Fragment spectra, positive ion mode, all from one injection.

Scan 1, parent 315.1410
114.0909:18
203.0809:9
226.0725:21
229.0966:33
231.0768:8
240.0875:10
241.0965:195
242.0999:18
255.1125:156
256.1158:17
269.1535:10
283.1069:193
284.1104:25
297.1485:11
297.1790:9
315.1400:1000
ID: Unknown. Observed at 6.0 min.

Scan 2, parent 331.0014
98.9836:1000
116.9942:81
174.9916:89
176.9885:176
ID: No annotation. Observed at 8.2 min.

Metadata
Source given for the study: environmental samples
MS platform: LTQ Orbitrap Elite
Setting: surf zone
Latitude and longitude as deposited: 32.63 N, 117.14 W
Material: seawater or river water
Extract: PPL solid-phase extraction
Method: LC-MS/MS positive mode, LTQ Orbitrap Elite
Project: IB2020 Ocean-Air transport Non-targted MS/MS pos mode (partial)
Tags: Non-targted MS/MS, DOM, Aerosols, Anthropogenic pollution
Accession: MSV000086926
